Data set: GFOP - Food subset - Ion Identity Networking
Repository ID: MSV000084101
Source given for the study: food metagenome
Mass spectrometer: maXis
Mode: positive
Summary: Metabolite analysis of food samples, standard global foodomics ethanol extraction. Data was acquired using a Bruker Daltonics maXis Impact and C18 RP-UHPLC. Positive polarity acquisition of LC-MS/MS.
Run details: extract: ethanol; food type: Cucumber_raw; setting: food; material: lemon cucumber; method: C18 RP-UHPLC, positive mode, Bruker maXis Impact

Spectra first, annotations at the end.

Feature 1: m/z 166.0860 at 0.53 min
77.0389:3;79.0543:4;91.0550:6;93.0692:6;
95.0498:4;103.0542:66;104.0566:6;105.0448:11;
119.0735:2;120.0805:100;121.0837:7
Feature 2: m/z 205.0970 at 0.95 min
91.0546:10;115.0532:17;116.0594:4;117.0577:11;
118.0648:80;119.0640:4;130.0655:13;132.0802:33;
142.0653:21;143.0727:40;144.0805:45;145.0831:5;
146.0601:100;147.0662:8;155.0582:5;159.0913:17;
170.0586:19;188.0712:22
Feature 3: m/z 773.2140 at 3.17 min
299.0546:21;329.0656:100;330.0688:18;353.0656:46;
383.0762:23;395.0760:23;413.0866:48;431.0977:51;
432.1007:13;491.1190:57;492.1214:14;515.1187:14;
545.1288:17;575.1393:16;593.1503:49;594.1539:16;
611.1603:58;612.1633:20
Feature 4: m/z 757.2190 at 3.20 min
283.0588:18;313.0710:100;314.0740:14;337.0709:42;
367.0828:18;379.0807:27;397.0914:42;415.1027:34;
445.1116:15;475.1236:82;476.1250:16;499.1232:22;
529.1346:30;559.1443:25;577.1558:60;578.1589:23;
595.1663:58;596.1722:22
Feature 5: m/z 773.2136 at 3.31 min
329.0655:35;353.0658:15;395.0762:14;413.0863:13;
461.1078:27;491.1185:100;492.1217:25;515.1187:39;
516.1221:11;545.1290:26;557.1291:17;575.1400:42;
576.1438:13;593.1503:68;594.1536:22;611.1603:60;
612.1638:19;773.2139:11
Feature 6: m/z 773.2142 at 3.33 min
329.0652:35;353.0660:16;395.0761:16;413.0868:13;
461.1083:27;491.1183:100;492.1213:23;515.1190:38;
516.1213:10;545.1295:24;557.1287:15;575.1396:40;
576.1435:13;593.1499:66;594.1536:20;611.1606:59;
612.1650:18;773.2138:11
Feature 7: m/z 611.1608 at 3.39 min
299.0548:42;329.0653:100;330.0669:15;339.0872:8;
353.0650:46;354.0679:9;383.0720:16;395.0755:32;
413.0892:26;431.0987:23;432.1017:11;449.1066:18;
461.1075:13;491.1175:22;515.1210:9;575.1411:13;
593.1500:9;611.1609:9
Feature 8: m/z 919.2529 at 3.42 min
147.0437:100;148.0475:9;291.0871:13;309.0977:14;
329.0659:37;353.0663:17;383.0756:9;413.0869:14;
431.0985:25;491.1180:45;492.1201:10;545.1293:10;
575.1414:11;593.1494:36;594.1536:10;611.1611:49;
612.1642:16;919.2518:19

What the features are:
1 (166.0860): C9H11NO2, seen as [M+H]+. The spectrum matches Phenylalanine, NC(Cc1ccccc1)C(=O)O (MSI level 2). Compound class: Organic acids and derivatives > Carboxylic acids and derivatives.
Annotated peaks: 79.0543 C6H7+ from *c1ccccc1; 91.0550 C7H7+ benzyl/tropylium; 93.0692 C7H9+ from *Cc1ccccc1; 95.0498 C6H7O+ (loss of C3H5NO); 103.0542 C8H7+ (loss of CH5NO2); 120.0805 C8H10N+ phenylalanine immonium
2 (205.0970): Level 2: Tryptophan | C11H12N2O2 | [M+H]+ | NC(Cc1c[nH]c2ccccc12)C(=O)O. Class: Organoheterocyclic compounds > Indoles and derivatives.
Annotated peaks: 91.0546 C7H7+; 115.0532 C9H7+ (loss of C2H6N2O2); 117.0577 C8H7N+•; 118.0648 C8H8N+ from *c1c[nH]c2ccccc12; 130.0655 C9H8N+ indolylmethyl (quinolinium); 132.0802 C9H10N+ from *Cc1c[nH]c2ccccc12; 142.0653 C10H8N+ (loss of CH5NO2); 143.0727 C10H9N+•; 144.0805 C10H10N+ (loss of CH3NO2); 146.0601 C9H8NO+ (loss of C2H5NO); 159.0913 C10H11N2+ tryptophan immonium; 188.0712 C11H10NO2+ (loss of NH3)
3 (773.2140): Ion C33H41O21+, likely [M+H]+ of C33H40O21; structure open. Class: Flavonoids.
Annotated peaks: 299.0546 C16H11O6+; 329.0656 C17H13O7+; 353.0656 C19H13O7+; 383.0762 C20H15O8+; 395.0760 C21H15O8+; 413.0866 C21H17O9+; 431.0977 C21H19O10+; 491.1190 C23H23O12+; 515.1187 C25H23O12+; 545.1288 C26H25O13+; 575.1393 C27H27O14+; 593.1503 C27H29O15+; 611.1603 C27H31O16+
4 (757.2190): Composition C33H41O20+; not identified further.
Annotated peaks: 283.0588 C16H11O5+; 313.0710 C17H13O6+; 337.0709 C19H13O6+; 379.0807 C21H15O7+; 397.0914 C21H17O8+; 415.1027 C21H19O9+; 445.1116 C22H21O10+; 475.1236 C23H23O11+; 499.1232 C25H23O11+; 529.1346 C26H25O12+; 559.1443 C27H27O13+; 577.1558 C27H29O14+; 595.1663 C27H31O15+
5 (773.2136): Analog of Meloside L (O=c1cc(-c2ccc(O)c(O)c2)oc2cc(O)c(C3OC(CO)C(O)C(O)C3OC3OC(CO)C(O)C(O)C3O)c(O)c12); mass difference +162.0528, +C6H10O5. That gives C33H40O21 ([M+H]+). The link is tentative.
Annotated peaks: 329.0655 C17H13O7+; 353.0658 C19H13O7+; 395.0762 C21H15O8+; 461.1078 C22H21O11+; 491.1185 C23H23O12+; 515.1187 C25H23O12+; 545.1290 C26H25O13+; 593.1503 C27H29O15+; 611.1603 C27H31O16+; 773.2139 precursor
6 (773.2142): Level 3: related to the [M+H]+ ion of Meloside L, O=c1cc(-c2ccc(O)c(O)c2)oc2cc(O)c(C3OC(CO)C(O)C(O)C3OC3OC(CO)C(O)C(O)C3O)c(O)c12, with +C6H10O5 (+162.0528 Da). Formula C33H40O21, [M+H]+. The link is tentative.
Annotated peaks: 329.0652 C17H13O7+; 353.0660 C19H13O7+; 395.0761 C21H15O8+; 461.1083 C22H21O11+; 491.1183 C23H23O12+; 515.1190 C25H23O12+; 545.1295 C26H25O13+; 593.1499 C27H29O15+; 611.1606 C27H31O16+; 773.2138 precursor
7 (611.1608): Composition C27H31O16+; not identified further. Estimated probability 1.00.
Annotated peaks: 299.0548 C16H11O6+; 329.0653 C17H13O7+; 339.0872 C19H15O6+; 353.0650 C19H13O7+; 431.0987 C21H19O10+; 449.1066 C21H21O11+; 461.1075 C22H21O11+; 491.1175 C23H23O12+; 575.1411 C27H27O14+ (loss of 2 H2O); 593.1500 C27H29O15+ (loss of H2O); 611.1609 precursor
8 (919.2529): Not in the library, but it fragments like a known compound (COc1cc(-c2cc(=O)c3c(O)c(C4OC(CO)C(O)C(OC5OC(CO)C(O)C(O)C5OC5OC(CO)C(O)C(O)C5O)C4OC(=O)C=Cc4ccc(O)cc4)c(O)cc3o2)ccc1O) offset by -14.0157 = -CH2. That gives C42H46O23 ([M+H]+). Reads as one CH2 fewer (demethylated form or lower homolog).
Annotated peaks: 147.0437 C9H7O2+; 291.0871 C15H15O6+; 309.0977 C15H17O7+; 329.0659 C17H13O7+; 353.0663 C19H13O7+; 413.0869 C21H17O9+; 431.0985 C21H19O10+; 491.1180 C23H23O12+; 545.1293 C26H25O13+; 575.1414 C27H27O14+; 593.1494 C27H29O15+; 611.1611 C27H31O16+; 919.2518 precursor
